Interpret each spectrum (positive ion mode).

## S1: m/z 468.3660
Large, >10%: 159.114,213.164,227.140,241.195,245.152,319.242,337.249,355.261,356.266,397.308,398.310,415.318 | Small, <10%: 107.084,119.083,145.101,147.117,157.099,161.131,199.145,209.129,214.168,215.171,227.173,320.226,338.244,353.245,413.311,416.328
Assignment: C27H50NO5+; most likely C27H46O5 as [M+NH4]+. No structure assigned. Class: Steroids and steroid derivatives. (p = 0.97). Elutes at 372 s.
Structure candidates for C27H46O5 [M+NH4]+, most likely first: 0.45 CC(C)OC(=O)CCC(C)C1CCC2C3C(O)CC4CC(O)CCC4(C)C3CC(O)C12C; 0.06 CCCOC(=O)CCC(C)C1CCC2C3C(O)CC4CC(O)CCC4(C)C3CC(O)C12C; 0.05 CC(C)OC1CCC2(C)C(C1)CC(O)C1C2CC(O)C2(C)C(C(C)CCC(=O)O)CCC12; 0.44 none of these
Peaks: 415.318 = C27H43O3+ loss of 2 H2O + NH3; 397.308 = C27H41O2+ loss of H9NO3; 355.261 = C24H35O2+; 337.249 = C24H33O+; 245.152 = C16H21O2+; 241.195 = C18H25+; 227.140 = C16H19O+; 213.164 = C16H21+; 161.131 = C12H17+; 147.117 = C11H15+; 145.101 = C11H13+; 119.083 = C9H11+; 107.084 = C8H11+

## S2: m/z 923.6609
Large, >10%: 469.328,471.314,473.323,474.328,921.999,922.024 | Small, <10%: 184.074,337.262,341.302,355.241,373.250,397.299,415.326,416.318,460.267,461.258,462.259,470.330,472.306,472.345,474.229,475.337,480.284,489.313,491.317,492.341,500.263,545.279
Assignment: Tentative composition C54H92NaO10+. (p = 0.58). Elutes at 374 s.
Peaks: 471.314 = C22H47O10+

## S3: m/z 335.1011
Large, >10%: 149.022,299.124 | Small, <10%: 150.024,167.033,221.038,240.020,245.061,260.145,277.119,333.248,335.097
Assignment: C16H21ClNaO4+; most likely C16H21ClO4 as [M+Na]+. No structure assigned. Class: Benzene and substituted derivatives. (p = 0.91). Elutes at 378 s.
Structure candidates for C16H21ClO4 [M+Na]+, most likely first: 0.07 1-O-butyl 2-O-(1-chlorobutyl) benzene-1,2-dicarboxylate, CCCCOC(=O)c1ccccc1C(=O)OC(Cl)CCC; 0.06 1-O-butyl 2-O-(4-chlorobutyl) benzene-1,2-dicarboxylate, CCCCOC(=O)c1ccccc1C(=O)OCCCCCl; 0.87 none of these
Peaks: 335.097 = precursor; 299.124 = C16H20NaO4+ loss of HCl; 167.033 = C8H7O4+

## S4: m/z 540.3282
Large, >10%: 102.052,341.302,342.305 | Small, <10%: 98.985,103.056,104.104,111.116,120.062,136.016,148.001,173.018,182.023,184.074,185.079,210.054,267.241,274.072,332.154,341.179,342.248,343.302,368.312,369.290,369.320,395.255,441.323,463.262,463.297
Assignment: The ion is C25H51NO9P+. Class: Glycerophospholipids. (p = 0.95). Elutes at 391 s.
Peaks: 368.312 = C22H42NO3+; 341.302 = C21H41O3+

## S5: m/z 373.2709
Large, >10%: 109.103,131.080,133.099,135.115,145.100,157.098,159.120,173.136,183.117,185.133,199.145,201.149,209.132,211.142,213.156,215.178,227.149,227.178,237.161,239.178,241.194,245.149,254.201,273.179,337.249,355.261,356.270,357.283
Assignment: The ion is C24H37O3+. Class: Steroids and steroid derivatives. (p = 0.93). Elutes at 399 s.
Peaks: 355.261 = C24H35O2+ loss of H2O; 337.249 = C24H33O+ loss of 2 H2O; 241.194 = C18H25+; 239.178 = C18H23+; 227.178 = C17H23+; 215.178 = C16H23+; 201.149 = C11H21O3+; 199.145 = C15H19+; 185.133 = C14H17+; 183.117 = C14H15+; 145.100 = C11H13+; 135.115 = C10H15+

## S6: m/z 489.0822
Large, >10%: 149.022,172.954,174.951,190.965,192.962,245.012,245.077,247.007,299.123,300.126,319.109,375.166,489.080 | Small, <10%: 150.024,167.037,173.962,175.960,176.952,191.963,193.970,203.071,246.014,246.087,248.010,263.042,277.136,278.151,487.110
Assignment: C23H24Cl2NaO6+; most likely C23H24Cl2O6 as [M+Na]+. No structure assigned. (p = 0.98). Elutes at 426 s.
Peaks: 489.080 = precursor; 277.136 = C17H22ClO+; 247.007 = C14H9Cl2+; 149.022 = C8H5O3+

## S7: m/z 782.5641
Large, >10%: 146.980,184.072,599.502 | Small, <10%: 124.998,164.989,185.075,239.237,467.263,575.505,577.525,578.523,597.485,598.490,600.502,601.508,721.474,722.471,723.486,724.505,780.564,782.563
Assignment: Level 3: C42H82NO8P | [M+Na]+ | PC 34:1 or isomer. Elutes at 442 s.
Peaks: 782.563 = precursor; 723.486 = C39H73NaO8P+ loss of C3H9N; 146.980 = C2H5NaO4P+

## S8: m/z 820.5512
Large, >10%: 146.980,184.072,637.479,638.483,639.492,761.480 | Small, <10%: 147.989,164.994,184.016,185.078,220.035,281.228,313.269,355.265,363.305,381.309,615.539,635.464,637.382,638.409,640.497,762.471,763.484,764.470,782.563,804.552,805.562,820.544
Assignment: The ion is C44H80NNaO9P+. (p = 0.94). Elutes at 484 s.
Peaks: 820.544 = precursor; 763.484 = C41H73NaO9P+ loss of C3H7N; 762.471 = C40H70NNaO9P+ loss of C4H10; 146.980 = C2H5NaO4P+

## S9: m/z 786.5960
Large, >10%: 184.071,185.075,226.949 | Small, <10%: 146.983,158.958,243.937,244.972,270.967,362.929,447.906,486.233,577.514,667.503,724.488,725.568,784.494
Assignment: The ion is C44H85NO8P+. (p = 0.97). Elutes at 663 s.
Peaks: 184.071 = C5H15NO4P+; 146.983 = C4H4O4P+

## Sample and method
Source given for the study: animalia
Acquired on: maXis
Preparation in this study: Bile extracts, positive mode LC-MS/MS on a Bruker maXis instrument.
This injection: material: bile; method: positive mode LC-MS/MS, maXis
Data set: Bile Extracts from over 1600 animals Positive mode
